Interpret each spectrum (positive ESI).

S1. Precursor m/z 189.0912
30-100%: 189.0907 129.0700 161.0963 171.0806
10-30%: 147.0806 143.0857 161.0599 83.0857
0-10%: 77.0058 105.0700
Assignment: Composition C12H13O2+; not identified further. (p = 1.00). It comes off at 6.7 min.
Peak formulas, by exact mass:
189.0907: C12H13O2+ (precursor)
171.0806: C12H11O+ loss of H2O
161.0963: C11H13O+ loss of CO
161.0599: C10H9O2+ loss of C2H4
147.0806: C10H11O+ loss of C2H2O
143.0857: C11H11+ loss of CH2O2
129.0700: C10H9+ loss of C2H4O2
105.0700: C8H9+ loss of C4H4O2

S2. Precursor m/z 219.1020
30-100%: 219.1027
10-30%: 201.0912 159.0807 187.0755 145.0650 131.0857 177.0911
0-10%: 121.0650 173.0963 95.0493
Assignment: Composition C13H15O3+; not identified further. (p = 1.00). It comes off at 5.9 min.
Peak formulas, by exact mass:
219.1027: C13H15O3+ (precursor)
201.0912: C13H13O2+ loss of H2O
187.0755: C12H11O2+ loss of CH4O
177.0911: C11H13O2+ loss of C2H2O
173.0963: C12H13O+ loss of CH2O2
159.0807: C11H11O+ loss of C2H4O2
145.0650: C10H9O+ loss of C3H6O2
131.0857: C10H11+ loss of C3H4O3
121.0650: C8H9O+ loss of C5H6O2
95.0493: C6H7O+

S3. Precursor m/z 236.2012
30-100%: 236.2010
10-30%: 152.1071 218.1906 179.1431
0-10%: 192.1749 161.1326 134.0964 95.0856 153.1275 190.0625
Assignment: Composition C15H26NO+; not identified further. (p = 1.00). It comes off at 6.5 min.
Peak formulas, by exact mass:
236.2010: C15H26NO+ (precursor)
218.1906: C15H24N+ loss of H2O
192.1749: C13H22N+ loss of C2H4O
179.1431: C12H19O+ loss of C3H7N
161.1326: C12H17+ loss of C3H9NO
153.1275: C10H17O+ loss of C5H9N
152.1071: C9H14NO+ loss of C6H12
134.0964: C9H12N+
95.0856: C7H11+

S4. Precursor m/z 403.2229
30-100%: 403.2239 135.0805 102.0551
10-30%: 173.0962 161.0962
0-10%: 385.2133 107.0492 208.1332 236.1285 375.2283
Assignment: Ion C22H31N2O5+, likely [M+H]+ of C22H30N2O5; structure open. Class: Benzene and substituted derivatives. (p = 0.96). It comes off at 5.6 min.
Candidates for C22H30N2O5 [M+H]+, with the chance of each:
CC(C)(c1ccc(OCC(O)CN)cc1)c1ccc(OCC(O)CNC=O)cc1 (in silico): 12%
none of these: 88%
Peak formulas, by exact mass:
403.2239: C22H31N2O5+ (precursor)
385.2133: C22H29N2O4+ loss of H2O
173.0962: C12H13O+
161.0962: C11H13O+
135.0805: C9H11O+
102.0551: C4H8NO2+

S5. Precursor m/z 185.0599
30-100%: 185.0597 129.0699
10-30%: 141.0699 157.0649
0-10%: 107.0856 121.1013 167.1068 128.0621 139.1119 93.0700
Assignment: Ion C12H9O2+, likely [M+H]+ of C12H8O2; structure open. (p = 0.93). It comes off at 6.7 min.
Peak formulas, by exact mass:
185.0597: C12H9O2+ (precursor)
157.0649: C11H9O+ loss of CO
141.0699: C11H9+ loss of CO2
129.0699: C10H9+ loss of C2O2

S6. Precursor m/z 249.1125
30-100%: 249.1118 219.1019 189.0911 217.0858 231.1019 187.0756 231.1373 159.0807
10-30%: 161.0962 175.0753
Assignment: Composition C14H17O4+; not identified further. (p = 0.99). It comes off at 6.8 min.
Peak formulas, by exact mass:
249.1118: C14H17O4+ (precursor)
231.1019: C14H15O3+ loss of H2O
219.1019: C13H15O3+ loss of CH2O
217.0858: C13H13O3+ loss of CH4O
189.0911: C12H13O2+ loss of C2H4O2
187.0756: C12H11O2+ loss of C2H6O2
175.0753: C11H11O2+ loss of C3H6O2
161.0962: C11H13O+ loss of C3H4O3
159.0807: C11H11O+ loss of C3H6O3

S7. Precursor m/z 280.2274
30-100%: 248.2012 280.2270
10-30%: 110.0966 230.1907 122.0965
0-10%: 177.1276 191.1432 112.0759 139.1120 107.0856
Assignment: Composition C17H30NO2+; not identified further. (p = 0.99). It comes off at 6.5 min.
Peak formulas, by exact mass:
280.2270: C17H30NO2+ (precursor)
248.2012: C16H26NO+ loss of CH4O
230.1907: C16H24N+ loss of CH6O2
191.1432: C13H19O+ loss of C4H11NO
177.1276: C12H17O+
122.0965: C8H12N+
110.0966: C7H12N+

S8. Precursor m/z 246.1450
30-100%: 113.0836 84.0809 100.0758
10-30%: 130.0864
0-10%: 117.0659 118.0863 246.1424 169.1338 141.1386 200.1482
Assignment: Ion C10H20N3O4+, likely [M+H]+ of C10H19N3O4; structure open. (p = 0.80). It comes off at 6.4 min.
Peak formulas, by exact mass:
246.1424: C10H20N3O4+ (precursor)
169.1338: C9H17N2O+ loss of CH3NO3
141.1386: C8H17N2+
130.0864: C6H12NO2+
118.0863: C5H12NO2+
117.0659: C4H9N2O2+
100.0758: C5H10NO+
84.0809: C5H10N+

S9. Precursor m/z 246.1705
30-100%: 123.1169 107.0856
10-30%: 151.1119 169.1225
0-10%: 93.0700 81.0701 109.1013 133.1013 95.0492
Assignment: Ion C12H24NO4+, likely [M+NH4]+ of C12H20O4; structure open. (p = 0.92). It comes off at 5.9 min.
Peak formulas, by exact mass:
169.1225: C10H17O2+ loss of C2H7NO2
151.1119: C10H15O+ loss of C2H9NO3
133.1013: C10H13+
123.1169: C9H15+
109.1013: C8H13+
107.0856: C8H11+
93.0700: C7H9+
81.0701: C6H9+

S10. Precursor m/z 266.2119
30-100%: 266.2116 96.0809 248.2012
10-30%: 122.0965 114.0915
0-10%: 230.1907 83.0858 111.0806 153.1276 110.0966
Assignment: Composition C16H28NO2+; not identified further. (p = 0.98). It comes off at 6.0 min.
Peak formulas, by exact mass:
266.2116: C16H28NO2+ (precursor)
248.2012: C16H26NO+ loss of H2O
230.1907: C16H24N+ loss of 2 H2O
153.1276: C10H17O+
122.0965: C8H12N+
114.0915: C6H12NO+
111.0806: C7H11O+
110.0966: C7H12N+
96.0809: C6H10N+
83.0858: C6H11+

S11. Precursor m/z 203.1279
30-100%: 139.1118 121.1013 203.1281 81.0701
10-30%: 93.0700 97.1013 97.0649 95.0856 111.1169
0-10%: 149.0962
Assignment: C10H18O4, [M+H]+: Sebacic acid or an isomer (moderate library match). C(CCCCCCCC(=O)O)C(=O)O. It comes off at 6.2 min.
Peak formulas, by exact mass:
203.1281: C10H19O4+ (precursor)
149.0962: C10H13O+ loss of 3 H2O
139.1118: C9H15O+ loss of CH2O2 + H2O
111.1169: C8H15+ loss of C2H4O4
97.1013: C7H13+
97.0649: C6H9O+
95.0856: C7H11+
93.0700: C7H9+
81.0701: C6H9+

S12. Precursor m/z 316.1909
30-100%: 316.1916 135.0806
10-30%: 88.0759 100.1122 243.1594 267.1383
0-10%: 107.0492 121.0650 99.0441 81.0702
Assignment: Composition C19H26NO3+; not identified further. (p = 0.99). It comes off at 6.2 min.
Peak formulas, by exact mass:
316.1916: C19H26NO3+ (precursor)
267.1383: C18H19O2+ loss of CH7NO
135.0806: C9H11O+
121.0650: C8H9O+
107.0492: C7H7O+
100.1122: C6H14N+
99.0441: C5H7O2+
88.0759: C4H10NO+
81.0702: C6H9+

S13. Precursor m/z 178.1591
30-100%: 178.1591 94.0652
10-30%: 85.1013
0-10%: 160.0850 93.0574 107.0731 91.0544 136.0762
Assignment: Ion C12H20N+, likely [M+H]+ of C12H19N; structure open. Class: Organonitrogen compounds. (p = 0.96). It comes off at 6.4 min.
Peak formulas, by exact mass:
178.1591: C12H20N+ (precursor)
94.0652: C6H8N+ loss of C6H12
85.1013: C6H13+ loss of C6H7N

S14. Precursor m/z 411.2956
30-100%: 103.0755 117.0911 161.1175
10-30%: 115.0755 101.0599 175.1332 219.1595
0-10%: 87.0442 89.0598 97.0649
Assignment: Ion C20H43O8+, likely [M+H]+ of C20H42O8; structure open. (p = 0.95). It comes off at 6.3 min.
Candidates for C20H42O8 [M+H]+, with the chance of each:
CC(O)COC(C)COC(C)COC(C)COC(C)COC(C)COCCO (in silico): 6%
CC(CO)OCC(C)OCC(C)OCC(C)OCC(C)OCC(C)OCCO (in silico): 5%
CCOCC(O)COC(C)COC(C)COC(C)COC(C)COC(C)CO: 3%
none of these: 86%
Peak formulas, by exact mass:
219.1595: C11H23O4+
175.1332: C9H19O3+
161.1175: C8H17O3+
117.0911: C6H13O2+
115.0755: C6H11O2+
103.0755: C5H11O2+
101.0599: C5H9O2+
97.0649: C6H9O+
89.0598: C4H9O2+
87.0442: C4H7O2+

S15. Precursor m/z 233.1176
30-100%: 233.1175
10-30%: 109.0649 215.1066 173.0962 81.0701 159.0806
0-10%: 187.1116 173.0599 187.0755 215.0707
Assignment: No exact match. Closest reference: parthenolide, C=C1C(=O)OC2C1CCC(C)=CCCC1(C)OC21 ([M+H-H2O]+ 231.1380), shifted by +1.9793 (+O -CH2). (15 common, 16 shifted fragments) Ion formula C14H17O3+. The scaffold is a hypothesis. It comes off at 6.5 min.
Peak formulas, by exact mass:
233.1175: C14H17O3+ (precursor)
215.1066: C14H15O2+ loss of H2O
187.1116: C13H15O+ loss of CH2O2
187.0755: C12H11O2+ loss of C2H6O
173.0962: C12H13O+ loss of C2H4O2
173.0599: C11H9O2+ loss of C3H8O
159.0806: C11H11O+ loss of C3H6O2
109.0649: C7H9O+
81.0701: C6H9+

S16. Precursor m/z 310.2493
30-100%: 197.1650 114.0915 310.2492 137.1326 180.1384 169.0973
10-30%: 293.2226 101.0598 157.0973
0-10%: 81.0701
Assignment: Composition C17H32N3O2+; not identified further. (p = 0.99). It comes off at 6.0 min.
Peak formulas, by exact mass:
310.2492: C17H32N3O2+ (precursor)
293.2226: C17H29N2O2+ loss of NH3
197.1650: C11H21N2O+
180.1384: C11H18NO+
169.0973: C8H13N2O2+
157.0973: C7H13N2O2+
137.1326: C10H17+
114.0915: C6H12NO+
101.0598: C5H9O2+
81.0701: C6H9+

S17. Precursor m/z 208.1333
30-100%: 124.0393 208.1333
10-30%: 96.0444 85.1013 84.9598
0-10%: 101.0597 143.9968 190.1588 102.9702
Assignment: Composition C12H18NO2+; not identified further. (p = 1.00). It comes off at 5.5 min.
Peak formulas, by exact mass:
208.1333: C12H18NO2+ (precursor)
124.0393: C6H6NO2+ loss of C6H12
101.0597: C5H9O2+
96.0444: C5H6NO+
85.1013: C6H13+

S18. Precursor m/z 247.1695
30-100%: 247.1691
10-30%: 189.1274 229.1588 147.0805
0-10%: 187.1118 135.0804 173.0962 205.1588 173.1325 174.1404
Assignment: Ion C16H23O2+, likely [M+H]+ of C16H22O2; structure open. (p = 0.71). It comes off at 6.5 min.
Candidates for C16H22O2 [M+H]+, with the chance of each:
CC(=O)C=C(C)C=CC1C(C)=CC(=O)CC1(C)C: 6%
10-butyl-2-methyltricyclo[6.3.0.01,5]undec-10-ene-3,7-dione, CCCCC1=CC23C(CC(=O)C2C)CC(=O)C3C1: 5%
none of these: 89%
Peak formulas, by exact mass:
247.1691: C16H23O2+ (precursor)
229.1588: C16H21O+ loss of H2O
205.1588: C14H21O+ loss of C2H2O
189.1274: C13H17O+ loss of C3H6O
187.1118: C13H15O+ loss of C3H8O
174.1404: C13H18+•
173.1325: C13H17+ loss of C3H6O2
173.0962: C12H13O+ loss of C4H10O
147.0805: C10H11O+
135.0804: C9H11O+

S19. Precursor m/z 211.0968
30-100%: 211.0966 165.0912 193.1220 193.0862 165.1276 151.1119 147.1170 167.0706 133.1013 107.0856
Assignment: Composition C11H15O4+; not identified further. (p = 0.99). It comes off at 6.0 min.
Peak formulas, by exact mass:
211.0966: C11H15O4+ (precursor)
193.0862: C11H13O3+ loss of H2O
167.0706: C9H11O3+ loss of C2H4O
165.0912: C10H13O2+ loss of CH2O2
133.1013: C10H13+ loss of CH2O4
107.0856: C8H11+

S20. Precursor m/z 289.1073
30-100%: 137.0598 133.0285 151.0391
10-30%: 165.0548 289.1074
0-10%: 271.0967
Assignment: Ion C16H17O5+, likely [M+H]+ of C16H16O5; structure open. (p = 0.99). It comes off at 6.4 min.
Candidates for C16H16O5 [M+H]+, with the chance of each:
1,2-bis(4-hydroxy-3-methoxyphenyl)ethanone, COc1cc(CC(=O)c2ccc(O)c(OC)c2)ccc1O: 23%
COc1ccc(C(=O)Cc2ccc(O)c(OC)c2)c(O)c1: 3%
none of these: 74%
Peak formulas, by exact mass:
289.1074: C16H17O5+ (precursor)
165.0548: C9H9O3+
151.0391: C8H7O3+
137.0598: C8H9O2+
133.0285: C8H5O2+

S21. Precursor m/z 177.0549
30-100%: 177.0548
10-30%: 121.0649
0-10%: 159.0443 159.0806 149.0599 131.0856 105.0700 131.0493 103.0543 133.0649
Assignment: Composition C10H9O3+; not identified further. (p = 1.00). It comes off at 6.0 min.
Peak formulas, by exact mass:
177.0548: C10H9O3+ (precursor)
159.0443: C10H7O2+ loss of H2O
149.0599: C9H9O2+ loss of CO
133.0649: C9H9O+ loss of CO2
131.0493: C9H7O+ loss of CH2O2
121.0649: C8H9O+ loss of C2O2
105.0700: C8H9+ loss of C2O3
103.0543: C8H7+ loss of C2H2O3

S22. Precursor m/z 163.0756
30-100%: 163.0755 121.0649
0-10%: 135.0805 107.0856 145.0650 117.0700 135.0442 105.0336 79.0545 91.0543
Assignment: Composition C10H11O2+; not identified further. (p = 1.00). It comes off at 6.1 min.
Peak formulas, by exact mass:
163.0755: C10H11O2+ (precursor)
145.0650: C10H9O+ loss of H2O
135.0805: C9H11O+ loss of CO
135.0442: C8H7O2+ loss of C2H4
121.0649: C8H9O+ loss of C2H2O
117.0700: C9H9+ loss of CH2O2
107.0856: C8H11+ loss of C2O2
105.0336: C7H5O+ loss of C3H6O
91.0543: C7H7+ loss of C3H4O2
79.0545: C6H7+ loss of C4H4O2

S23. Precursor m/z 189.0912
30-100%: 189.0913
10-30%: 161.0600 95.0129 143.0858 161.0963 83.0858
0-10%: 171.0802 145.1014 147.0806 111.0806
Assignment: Composition C12H13O2+; not identified further. (p = 1.00). It comes off at 6.0 min.
Peak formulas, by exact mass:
189.0913: C12H13O2+ (precursor)
171.0802: C12H11O+ loss of H2O
161.0963: C11H13O+ loss of CO
161.0600: C10H9O2+ loss of C2H4
147.0806: C10H11O+ loss of C2H2O
145.1014: C11H13+ loss of CO2
143.0858: C11H11+ loss of CH2O2
95.0129: C5H3O2+ loss of C7H10

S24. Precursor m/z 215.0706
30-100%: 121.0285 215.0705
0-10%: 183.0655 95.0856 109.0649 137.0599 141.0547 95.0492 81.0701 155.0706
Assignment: Composition C13H11O3+; not identified further. (p = 1.00). It comes off at 5.8 min.
Peak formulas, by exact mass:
215.0705: C13H11O3+ (precursor)
121.0285: C7H5O2+ loss of C6H6O

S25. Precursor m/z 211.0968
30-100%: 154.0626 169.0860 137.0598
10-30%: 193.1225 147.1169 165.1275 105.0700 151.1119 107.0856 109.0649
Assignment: Composition C11H15O4+; not identified further. (p = 1.00). It comes off at 6.5 min.
Peak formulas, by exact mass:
169.0860: C9H13O3+ loss of C2H2O
154.0626: C8H10O3+•
137.0598: C8H9O2+ loss of C3H6O2
109.0649: C7H9O+
107.0856: C8H11+
105.0700: C8H9+

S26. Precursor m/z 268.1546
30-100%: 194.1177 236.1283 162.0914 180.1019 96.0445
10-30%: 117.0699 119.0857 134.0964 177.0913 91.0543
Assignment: Composition C14H22NO4+; not identified further. (p = 0.98). It comes off at 6.5 min.
Peak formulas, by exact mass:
236.1283: C13H18NO3+ loss of CH4O
194.1177: C11H16NO2+ loss of C3H6O2
180.1019: C10H14NO2+ loss of C4H8O2
177.0913: C11H13O2+ loss of C3H9NO2
162.0914: C10H12NO+
134.0964: C9H12N+
119.0857: C9H11+
117.0699: C9H9+
96.0445: C5H6NO+
91.0543: C7H7+

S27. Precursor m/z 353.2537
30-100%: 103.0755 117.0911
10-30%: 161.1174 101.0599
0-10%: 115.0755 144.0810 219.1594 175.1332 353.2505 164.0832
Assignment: Ion C17H37O7+, likely [M+H]+ of C17H36O7; structure open. (p = 0.98). It comes off at 5.6 min.
Candidates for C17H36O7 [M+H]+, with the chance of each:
CC(O)COC(C)COC(C)COC(C)COC(C)COCCO (in silico): 6%
CC(CO)OCC(C)OCC(C)OCC(C)OCC(C)OCCO (in silico): 6%
none of these: 88%
Peak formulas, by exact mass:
353.2505: C17H37O7+ (precursor)
219.1594: C11H23O4+
175.1332: C9H19O3+
161.1174: C8H17O3+
117.0911: C6H13O2+
115.0755: C6H11O2+
103.0755: C5H11O2+
101.0599: C5H9O2+

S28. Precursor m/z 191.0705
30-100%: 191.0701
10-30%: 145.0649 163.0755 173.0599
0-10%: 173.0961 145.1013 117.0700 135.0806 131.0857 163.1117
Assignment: Tentative composition C11H11O3+. (p = 0.82). It comes off at 5.8 min.
Peak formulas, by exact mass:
191.0701: C11H11O3+ (precursor)
173.0599: C11H9O2+ loss of H2O
163.0755: C10H11O2+ loss of CO
145.0649: C10H9O+ loss of CH2O2
135.0806: C9H11O+ loss of C2O2
117.0700: C9H9+ loss of C2H2O3

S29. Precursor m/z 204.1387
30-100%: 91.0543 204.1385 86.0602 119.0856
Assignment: Composition C13H18NO+; not identified further. (p = 1.00). It comes off at 6.7 min.
Candidates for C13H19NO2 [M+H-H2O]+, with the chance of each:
4-(1-phenylpropan-2-ylamino)butanoic acid, CC(Cc1ccccc1)NCCCC(=O)O (in silico): 11%
none of these: 89%
Peak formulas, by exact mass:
204.1385: C13H18NO+ (precursor)
119.0856: C9H11+ loss of C4H7NO
91.0543: C7H7+
86.0602: C4H8NO+

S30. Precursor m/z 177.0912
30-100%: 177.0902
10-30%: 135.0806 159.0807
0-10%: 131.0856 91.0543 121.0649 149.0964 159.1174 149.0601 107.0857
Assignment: Composition C11H13O2+; not identified further. (p = 1.00). It comes off at 6.7 min.
Peak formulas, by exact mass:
177.0902: C11H13O2+ (precursor)
159.0807: C11H11O+ loss of H2O
149.0964: C10H13O+ loss of CO
149.0601: C9H9O2+ loss of C2H4
135.0806: C9H11O+ loss of C2H2O
131.0856: C10H11+ loss of CH2O2
121.0649: C8H9O+ loss of C3H4O
107.0857: C8H11+ loss of C3H2O2
91.0543: C7H7+ loss of C4H6O2

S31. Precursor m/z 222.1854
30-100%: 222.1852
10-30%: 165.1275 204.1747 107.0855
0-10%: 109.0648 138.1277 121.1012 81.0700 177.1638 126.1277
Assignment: Ion C14H24NO+, likely [M+H]+ of C14H23NO; structure open. (p = 0.75). It comes off at 5.6 min.
Peak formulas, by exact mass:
222.1852: C14H24NO+ (precursor)
204.1747: C14H22N+ loss of H2O
177.1638: C13H21+ loss of CH3NO
165.1275: C11H17O+ loss of C3H7N
138.1277: C9H16N+ loss of C5H8O
126.1277: C8H16N+ loss of C6H8O
109.0648: C7H9O+
107.0855: C8H11+
81.0700: C6H9+

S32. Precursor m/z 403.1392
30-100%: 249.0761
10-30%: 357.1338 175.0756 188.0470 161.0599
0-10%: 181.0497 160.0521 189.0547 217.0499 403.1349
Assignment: Ion C21H23O8+, likely [M+H]+ of C21H22O8; structure open. (p = 0.78). It comes off at 6.7 min.
Peak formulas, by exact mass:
403.1349: C21H23O8+ (precursor)
357.1338: C20H21O6+ loss of CH2O2
249.0761: C13H13O5+
217.0499: C12H9O4+
189.0547: C11H9O3+
188.0470: C11H8O3+•
181.0497: C9H9O4+
175.0756: C11H11O2+
161.0599: C10H9O2+

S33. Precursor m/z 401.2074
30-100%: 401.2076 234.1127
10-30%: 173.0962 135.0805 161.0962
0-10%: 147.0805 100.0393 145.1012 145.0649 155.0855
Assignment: Ion C22H29N2O5+, likely [M+H]+ of C22H28N2O5; structure open. (p = 0.88). It comes off at 6.3 min.
Candidates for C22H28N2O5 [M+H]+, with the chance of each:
CC(Cc1ccc(OCC2CNC(=O)O2)cc1)NCC(O)COc1ccccc1 (in silico): 20%
none of these: 80%
Peak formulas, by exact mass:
401.2076: C22H29N2O5+ (precursor)
234.1127: C13H16NO3+
173.0962: C12H13O+
161.0962: C11H13O+
147.0805: C10H11O+
135.0805: C9H11O+
100.0393: C4H6NO2+

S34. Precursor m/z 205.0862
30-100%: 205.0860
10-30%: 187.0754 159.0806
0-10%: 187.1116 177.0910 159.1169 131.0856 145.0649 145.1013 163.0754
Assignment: Composition C12H13O3+; not identified further. (p = 0.99). It comes off at 6.9 min.
Peak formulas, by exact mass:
205.0860: C12H13O3+ (precursor)
187.0754: C12H11O2+ loss of H2O
177.0910: C11H13O2+ loss of CO
163.0754: C10H11O2+ loss of C2H2O
159.0806: C11H11O+ loss of CH2O2
145.0649: C10H9O+ loss of C2H4O2
131.0856: C10H11+ loss of C2H2O3

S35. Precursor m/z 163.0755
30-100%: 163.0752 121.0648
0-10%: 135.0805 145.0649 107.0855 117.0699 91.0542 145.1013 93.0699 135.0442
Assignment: Composition C10H11O2+; not identified further. (p = 1.00). It comes off at 5.6 min.
Peak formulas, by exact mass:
163.0752: C10H11O2+ (precursor)
145.0649: C10H9O+ loss of H2O
135.0805: C9H11O+ loss of CO
121.0648: C8H9O+ loss of C2H2O
117.0699: C9H9+ loss of CH2O2
107.0855: C8H11+ loss of C2O2

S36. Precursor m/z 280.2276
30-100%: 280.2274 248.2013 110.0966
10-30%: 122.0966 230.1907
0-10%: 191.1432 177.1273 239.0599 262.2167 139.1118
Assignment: Composition C17H30NO2+; not identified further. (p = 0.99). It comes off at 6.1 min.
Peak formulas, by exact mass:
280.2274: C17H30NO2+ (precursor)
262.2167: C17H28NO+ loss of H2O
248.2013: C16H26NO+ loss of CH4O
230.1907: C16H24N+ loss of CH6O2
191.1432: C13H19O+ loss of C4H11NO
177.1273: C12H17O+
139.1118: C9H15O+
122.0966: C8H12N+
110.0966: C7H12N+

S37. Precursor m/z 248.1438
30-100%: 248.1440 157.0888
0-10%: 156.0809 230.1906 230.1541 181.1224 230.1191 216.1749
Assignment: Ion C18H18N+, likely [M+H]+ of C18H17N; structure open. (p = 0.96). It comes off at 6.6 min.
Peak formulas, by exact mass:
248.1440: C18H18N+ (precursor)
157.0888: C11H11N+•
156.0809: C11H10N+ loss of C7H8

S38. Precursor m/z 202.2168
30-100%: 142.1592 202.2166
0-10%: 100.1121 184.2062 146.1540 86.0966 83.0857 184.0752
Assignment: Ion C12H28NO+, likely [M+H]+ of C12H27NO; structure open. (p = 0.85). It comes off at 6.1 min.
Peak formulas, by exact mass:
202.2166: C12H28NO+ (precursor)
184.2062: C12H26N+ loss of H2O
142.1592: C9H20N+ loss of C3H8O
100.1121: C6H14N+

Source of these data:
Source given for the study: environmental samples
Acquired on: Q Exactive
Preparation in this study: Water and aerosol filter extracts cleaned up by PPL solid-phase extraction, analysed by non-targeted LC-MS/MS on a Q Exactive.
Material: aerosol filter extract
Dataset: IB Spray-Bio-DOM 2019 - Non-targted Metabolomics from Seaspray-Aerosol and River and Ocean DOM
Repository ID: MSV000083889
